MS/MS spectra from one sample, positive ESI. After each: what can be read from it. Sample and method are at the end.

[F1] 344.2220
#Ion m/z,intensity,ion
135.0439,100,C8H7O2+
344.2217,64,C21H30NO3+ precursor
86.0964,60,C5H12N+
112.0756,19,C6H10NO+
84.0808,13,C5H10N+
98.0963,7,C6H12N+
222.1849,6,C14H24NO+
154.1223,2,
Call: Ion C21H30NO3+, likely [M+H]+ of C21H29NO3; structure open. Likely class: Benzodioxoles. Estimated probability 0.99. tR 500 s.
Structure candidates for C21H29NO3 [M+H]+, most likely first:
  Piperolein B, O=C(CCCCCCC=Cc1ccc2c(c1)OCO2)N1CCCCC1 30%
  other 70%

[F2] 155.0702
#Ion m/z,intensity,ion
95.0491,100,C6H7O+
113.9636,39,
72.9373,39,
155.0701,26,C8H11O3+ precursor
131.9741,21,
127.0752,18,C7H11O2+
90.9477,14,
97.0647,10,C6H9O+
71.0494,9,C4H7O+
125.0596,5,C7H9O2+
81.0336,5,C5H5O+
96.0569,4,
112.0521,4,
108.9583,3,
123.0440,3,
124.0517,3,
Call: Ion formula C8H11O3+; adduct and structure open. Estimated probability 1.00. tR 487 s.

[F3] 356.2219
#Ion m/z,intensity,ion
135.0439,100,C8H7O2+
135.1167,18,C10H15+
131.0490,16,C9H7O+
74.0967,14,C4H12N+
255.1381,11,C17H19O2+
133.1011,11,C10H13+
356.2227,10,C22H30NO3+ precursor
91.0542,7,C7H7+
103.0540,7,C8H7+
161.0595,7,C10H9O2+
107.0856,5,C8H11+
93.0698,5,C7H9+
215.1067,5,C14H15O2+
173.0593,4,C11H9O2+
234.1855,4,C15H24NO+
145.0646,3,
185.0957,3,
86.0966,3,
79.0543,3,
175.0751,3,
185.0592,3,
81.0702,2,
187.0751,2,
Call: Ion formula C22H30NO3+; adduct and structure open. Likely class: Benzodioxoles. Estimated probability 1.00. tR 507 s.

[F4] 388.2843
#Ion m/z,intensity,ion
388.2847,100,C24H38NO3+ precursor
86.0964,66,C5H12N+
123.0440,45,C7H7O2+
165.0902,9,C10H13O2+
303.1957,8,C19H27O3+
Call: Ion formula C24H38NO3+; adduct and structure open. Estimated probability 0.95. tR 499 s.
Structure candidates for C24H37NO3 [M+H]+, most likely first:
  CC12CCC(=O)OC1CCC1C2CCC2(C)C(C(=O)N3CCCCC3)CCC12 7%
  CC12CCC3C(CC4OC45CC4OC4CC35C)C1CC(N1CCCCC1)C2O 6%
  other 87%

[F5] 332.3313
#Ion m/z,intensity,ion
332.3309,100,C23H42N+ precursor
91.0542,73,C7H7+
240.2684,22,C16H34N+
119.0859,3,
308.8672,3,
75.0439,2,
232.1148,2,
77.8810,2,
120.1513,2,
89.8921,2,
Call: Benzyl-dimethyl-tetradecylammonium, CCCCCCCCCCCCCC[N+](C)(C)Cc1ccccc1 or a close isomer (C23H42N, [M]+). Likely class: Benzene and substituted derivatives. Estimated probability 0.97. tR 481 s.
Structure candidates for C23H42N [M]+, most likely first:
  Benzyl-dimethyl-tetradecylammonium, CCCCCCCCCCCCCC[N+](C)(C)Cc1ccccc1 97%
  other 3%

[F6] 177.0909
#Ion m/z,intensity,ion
177.0907,100,C11H13O2+ precursor
121.0648,32,C8H9O+
149.0961,29,C10H13O+
128.9510,14,
126.9551,11,
146.9612,11,
144.9658,9,
131.0858,8,C10H11+
159.0806,7,C11H11O+
153.9368,7,
162.0675,7,C10H10O2+•
121.1012,5,C9H13+
135.9453,4,
72.9372,4,
91.0543,4,C7H7+
88.9683,3,
125.9612,3,
107.9507,3,
90.9474,2,
96.9392,2,
94.8997,2,
Call: Ion formula C11H13O2+; adduct and structure open. May be an in-source fragment. Estimated probability 0.99. tR 497 s.

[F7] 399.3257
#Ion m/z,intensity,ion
137.0596,100,C8H9O2+
177.0908,23,C11H13O2+
163.0754,23,C10H11O2+
191.1064,16,C12H15O2+
95.0855,15,C7H11+
151.0753,12,C9H11O2+
81.0699,12,C6H9+
399.3228,10,C27H43O2+ precursor
109.1011,10,C8H13+
83.0856,7,C6H11+
123.1169,6,C9H15+
97.1009,5,C7H13+
111.1167,4,C8H15+
109.0651,4,C7H9O+
137.1323,4,
149.1324,3,
189.0901,3,
135.1167,3,
107.0854,2,
79.0546,2,
392.7570,2,
175.0753,2,
Call: Ion formula C27H43O2+; adduct and structure open. Likely class: Prenol lipids. Estimated probability 0.99. tR 496 s.

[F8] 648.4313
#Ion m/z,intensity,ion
103.0389,100,C4H7O3+
87.0441,49,C4H7O2+
71.0858,21,C5H11+
291.2317,20,C19H31O2+
89.0597,19,C4H9O2+
121.0646,15,C8H9O+
85.1012,14,C6H13+
247.2057,12,C17H27O+
133.0857,12,C6H13O3+
131.0703,11,C6H11O3+
147.0652,10,C6H11O4+
175.0966,8,C8H15O4+
147.0800,7,C10H11O+
165.0908,6,C10H13O2+
191.0918,6,C8H15O5+
648.4317,5,C33H62NO11+ precursor
135.0801,5,C9H11O+
235.1176,5,C10H19O6+
335.2574,4,C21H35O3+
103.0754,3,
91.0542,3,C7H7+
207.1230,3,
209.1176,3,C12H17O3+
149.0956,3,C10H13O+
93.0699,3,C7H9+
163.1113,2,C11H15O+
219.1214,2,
119.0706,2,
Call: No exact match. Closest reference: Nonoxynol-9, CCCCCCCCCc1ccc(OCCOCCOCCOCCOCCOCCOCCOCCOCCO)cc1 ([M+NH4]+ 634.4525), shifted by +13.9793 (+O -H2). Formula C33H58O11, [M+NH4]+. Most simply CH2 oxidized to a carbonyl, position undetermined. The scaffold is a hypothesis. tR 507 s.

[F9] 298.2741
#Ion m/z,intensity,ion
81.0700,100,C6H9+
71.0857,91,C5H11+
97.1011,56,C7H13+
95.0854,56,C7H11+
141.1272,55,C9H17O+
123.1166,49,C9H15+
298.2733,48,C18H36NO2+ precursor
83.0855,45,C6H11+
109.1010,41,C8H13+
263.2366,38,C18H31O+
245.2262,33,C18H29+
111.1167,26,C8H15+
133.1010,24,C10H13+
107.0855,22,C8H11+
281.2472,22,C18H33O2+
119.0855,20,C9H11+
253.2521,17,C17H33O+
121.1011,16,C9H13+
79.0543,16,C6H7+
91.0542,15,C7H7+
93.0700,15,C7H9+
135.1166,14,C10H15+
161.1319,14,C12H17+
149.1323,13,C11H17+
147.1167,13,C11H15+
105.0696,12,C8H9+
175.1487,10,
165.1270,10,
Call: Ion formula C18H36NO2+; adduct and structure open. Likely class: Fatty Acyls. Estimated probability 1.00. tR 485 s.

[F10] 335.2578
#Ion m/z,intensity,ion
165.1273,100,C11H17O+
335.2570,65,C21H35O3+ precursor
317.2468,54,C21H33O2+
109.0648,23,C7H9O+
95.0856,17,C7H11+
81.0700,16,C6H9+
93.0699,15,C7H9+
119.0853,8,C9H11+
107.0854,7,C8H11+
145.1009,7,C11H13+
177.1278,7,C12H17O+
95.0489,7,C6H7O+
289.2524,6,C20H33O+
147.1165,6,C11H15+
135.0793,5,
133.1011,5,C10H13+
71.0857,5,C5H11+
121.1004,5,C9H13+
Call: Ion formula C21H35O3+; adduct and structure open. Estimated probability 0.99. tR 504 s.

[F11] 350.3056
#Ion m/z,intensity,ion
332.2939,100,C22H38NO+
81.0698,24,C6H9+
95.0855,18,C7H11+
93.0699,16,C7H9+
107.0854,15,C8H11+
79.0543,11,C6H7+
109.1007,11,C8H13+
135.1169,11,C10H15+
121.1008,10,C9H13+
350.3050,7,C22H40NO2+ precursor
74.0965,7,C4H12N+
83.0856,6,C6H11+
309.1742,6,
108.1004,6,
178.9328,5,
161.0451,5,
81.0335,5,C5H5O+
Call: Ion formula C22H40NO2+; adduct and structure open. Estimated probability 1.00. tR 489 s.

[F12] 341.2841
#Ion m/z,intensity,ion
323.2731,100,C24H35+
341.2838,91,C24H37O+ precursor
95.0854,28,C7H11+
81.0699,27,C6H9+
135.1167,23,C10H15+
159.1168,22,C12H15+
213.1634,20,C16H21+
107.0854,18,C8H11+
227.1795,18,C17H23+
121.1011,16,C9H13+
109.1008,16,C8H13+
149.1325,16,C11H17+
93.0699,16,C7H9+
145.1012,15,C11H13+
147.1166,15,C11H15+
161.1326,14,C12H17+
133.1008,13,C10H13+
119.0854,12,C9H11+
187.1475,12,C14H19+
105.0697,12,C8H9+
173.1324,11,C13H17+
175.1471,11,C13H19+
201.1629,9,C15H21+
199.1476,8,C15H19+
241.1953,8,C18H25+
171.1170,8,C13H15+
131.0852,8,C10H11+
215.1794,8,C16H23+
Call: Ion formula C24H37O+; adduct and structure open. Likely class: Steroids and steroid derivatives. Estimated probability 1.00. tR 489 s.
Structure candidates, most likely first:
  CC(CCC=O)C1CCC2C3CCC4CC(O)CCC4(C)C3=CCC12C as [M+H-H2O]+ 4%
  CC(=O)CCCC1CCC2C3CC=C4CC(O)CCC4(C)C3CCC12C as [M+H-H2O]+ 3%
  Lithocholic acid, CC(CCC(=O)O)C1CCC2C3CCC4CC(O)CCC4(C)C3CCC12C as [M+H-2H2O]+ 3%
  other 90%

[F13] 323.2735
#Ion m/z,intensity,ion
323.2730,100,C24H35+ precursor
213.1633,17,C16H21+
95.0855,16,C7H11+
81.0700,13,C6H9+
107.0854,13,C8H11+
105.0696,13,C8H9+
227.1788,12,C17H23+
187.1485,12,C14H19+
159.1165,11,C12H15+
109.1012,10,C8H13+
93.0698,8,C7H9+
267.2112,8,C20H27+
145.1016,8,C11H13+
133.1008,7,C10H13+
119.0853,7,C9H11+
215.1786,7,C16H23+
147.1167,7,C11H15+
135.1165,7,C10H15+
161.1322,7,C12H17+
149.1321,7,C11H17+
131.0854,7,C10H11+
199.1477,7,C15H19+
241.1951,6,C18H25+
121.1008,6,C9H13+
173.1319,6,C13H17+
123.1167,5,C9H15+
79.0543,5,C6H7+
91.0542,5,C7H7+
Call: Ion formula probably C24H35+. Estimated probability 0.89. May be an in-source fragment of F12. tR 489 s.

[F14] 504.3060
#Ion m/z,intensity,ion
461.2629,100,C21H43NaO7P+
504.3036,34,C23H48NNaO7P+ precursor
341.3047,34,C21H41O3+
443.2549,26,
120.9660,12,
195.0022,12,C3H9NaO6P+
245.9575,6,
281.8079,6,
101.9987,5,
76.8943,5,
Call: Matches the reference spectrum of LPE 18:0: C23H48NO7P, ion [M+Na]+. (lysophosphatidylethanolamine). tR 483 s.

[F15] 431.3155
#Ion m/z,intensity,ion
413.3048,100,C27H41O3+
431.3154,79,C27H43O4+ precursor
299.2365,76,C21H31O+
395.2939,64,C27H39O2+
147.1168,45,C11H15+
187.1476,45,C14H19+
107.0856,41,C8H11+
133.1010,39,C10H13+
173.1326,37,C13H17+
151.0753,35,
95.0855,28,C7H11+
81.0699,25,C6H9+
145.1012,25,C11H13+
109.0648,24,
281.2262,24,C21H29+
161.1326,22,C12H17+
317.2469,21,C21H33O2+
131.0855,21,C10H11+
93.0697,19,C7H9+
185.1325,19,C14H17+
119.0856,19,C9H11+
191.1063,19,
171.1169,18,C13H15+
109.1010,18,C8H13+
73.0651,18,C4H9O+
135.1162,17,C10H15+
121.1013,17,C9H13+
97.0646,16,C6H9O+
Call: Level 2: Hecogenin | C27H42O4 | [M+H]+ | CC1CCC2(OC1)OC1CC3C4CCC5CC(O)CCC5(C)C4CC(=O)C3(C)C1C2C. Belongs to Prenol lipids. tR 508 s.

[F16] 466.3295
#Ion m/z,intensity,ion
294.3152,100,C20H40N+
312.3258,50,C20H42NO+
466.3329,25,C23H49NO6P+ precursor
448.3190,24,C23H47NO5P+
84.0808,15,C5H10N+
98.9840,6,H4O4P+
155.0102,5,C3H8O5P+
392.2909,3,
81.0700,3,
188.1511,3,
97.1010,3,
95.0855,3,
164.1194,3,
71.0860,3,
98.0966,2,
176.1152,2,
117.9307,2,
Call: Ion C23H49NO6P+, likely [M+H]+ of C23H48NO6P; structure open. Likely class: Glycerophospholipids. Estimated probability 0.96. tR 508 s.

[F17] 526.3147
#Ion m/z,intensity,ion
341.3047,100,C21H41O3+
88.0393,66,C3H6NO2+
155.0100,42,C3H8O5P+
106.0501,31,C3H8NO3+
98.9840,22,H4O4P+
71.0858,19,C5H11+
421.2729,15,
465.2347,14,
81.0699,12,C6H9+
85.1013,11,C6H13+
95.0857,10,C7H11+
354.3009,10,C21H40NO3+
97.1010,7,C7H13+
83.0854,6,C6H11+
109.1012,6,C8H13+
267.2675,6,C18H35O+
167.9792,5,
Call: [M+H]+ of LPS 18:0, C24H48NO9P. Estimated probability 0.92. tR 482 s.

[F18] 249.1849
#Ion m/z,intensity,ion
249.1842,100,C16H25O2+ precursor
135.1166,88,C10H15+
107.0854,61,C8H11+
93.0697,49,C7H9+
81.0698,37,C6H9+
121.1009,36,C9H13+
95.0855,35,C7H11+
231.1749,25,C16H23O+
189.1632,22,C14H21+
133.1010,22,C10H13+
119.0853,20,C9H11+
193.1221,19,C12H17O2+
79.0543,18,C6H7+
147.1165,17,C11H15+
109.1012,17,C8H13+
153.0908,15,C9H13O2+
213.1635,15,C16H21+
105.0699,15,C8H9+
91.0540,13,C7H7+
175.1119,13,C12H15O+
149.1322,12,C11H17+
135.0803,10,C9H11O+
149.0962,10,C10H13O+
179.1072,8,C11H15O2+
81.0657,7,
89.9609,7,
167.1060,7,C10H15O2+
99.0444,6,C5H7O2+
Call: Ion formula C16H25O2+; adduct and structure open. Estimated probability 1.00. tR 490 s.

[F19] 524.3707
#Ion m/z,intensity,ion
184.0732,100,C5H15NO4P+
104.1069,92,C5H14NO+
86.0964,33,C5H12N+
524.3707,22,C26H55NO7P+ precursor
124.9997,16,C2H6O4P+
506.3590,9,C26H53NO6P+
71.0732,3,
Call: Lipid: LPC 18:0 (C26H54NO7P, [M+H]+). tR 510 s.

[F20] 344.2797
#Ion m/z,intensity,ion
76.0395,100,C2H6NO2+
326.2694,27,C19H36NO3+
81.0702,16,C6H9+
97.1011,15,C7H13+
95.0854,13,C7H11+
121.1012,13,C9H13+
83.0857,10,C6H11+
233.2267,10,C17H29+
107.0855,9,C8H11+
135.1166,8,C10H15+
93.0698,7,C7H9+
109.1008,6,C8H13+
71.0858,5,C5H11+
137.1323,4,C10H17+
97.0647,4,C6H9O+
326.3044,4,
251.2364,4,
177.1633,4,
79.0543,4,
123.1170,3,
210.8857,3,
227.9317,3,
211.8040,3,
216.0296,3,
185.9433,3,
Call: Ion formula C19H38NO4+; adduct and structure open. Likely class: Carboxylic acids and derivatives. Estimated probability 1.00. tR 487 s.

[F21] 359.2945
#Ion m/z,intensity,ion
359.2943,100,C24H39O2+ precursor
135.1167,99,C10H15+
81.0700,90,C6H9+
95.0855,89,C7H11+
107.0855,74,C8H11+
121.1010,73,C9H13+
149.1324,64,C11H17+
93.0699,56,C7H9+
109.1012,51,C8H13+
163.1478,27,C12H19+
195.1376,27,C12H19O2+
119.0853,22,C9H11+
123.1167,21,C9H15+
249.1846,20,C16H25O2+
147.1169,18,C11H15+
133.1011,17,C10H13+
79.0544,17,C6H7+
83.0856,17,C6H11+
177.1272,17,C12H17O+
161.1325,15,C12H17+
105.0698,14,C8H9+
177.1640,14,C13H21+
181.1219,14,C11H17O2+
175.1480,13,C13H19+
203.1798,12,C15H23+
263.2009,12,C17H27O2+
341.2850,12,
189.1634,11,C14H21+
Call: C24H40O3, seen as [M+H-H2O]+. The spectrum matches Lithocholic acid, CC(CCC(=O)O)C1CCC2C3CCC4CC(O)CCC4(C)C3CCC12C (MSI level 2). Belongs to Lipids and lipid-like molecules / Steroids and steroid derivatives. tR 487 s.

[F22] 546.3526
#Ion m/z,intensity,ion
104.1069,100,C5H14NO+
487.2791,48,C23H45NaO7P+
86.0965,17,C5H12N+
546.3523,16,C26H54NNaO7P+ precursor
146.9816,15,C2H5NaO4P+
341.3047,7,C21H41O3+
71.0858,2,
Call: LPC 18:0, C26H54NO7P, [M+Na]+ (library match). The spectrum gives chain length, not branching or attachment site. Belongs to lysophosphatidylcholine. tR 507 s.

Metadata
Organisms in the study include: Homo sapiens, Solanum lycopersicum
MS platform: Q Exactive
Study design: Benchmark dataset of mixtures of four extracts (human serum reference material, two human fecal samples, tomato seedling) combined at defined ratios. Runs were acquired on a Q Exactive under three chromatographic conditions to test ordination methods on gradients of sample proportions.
Sample metadata: group: mixture percent fecal 1_fecal 2_tomato_serum: 0_50_0_50; material: mixture of extracts; extract: 70/30 methanol/water, SPE; method: C18-polar chromatography, positive mode, Q Exactive
Data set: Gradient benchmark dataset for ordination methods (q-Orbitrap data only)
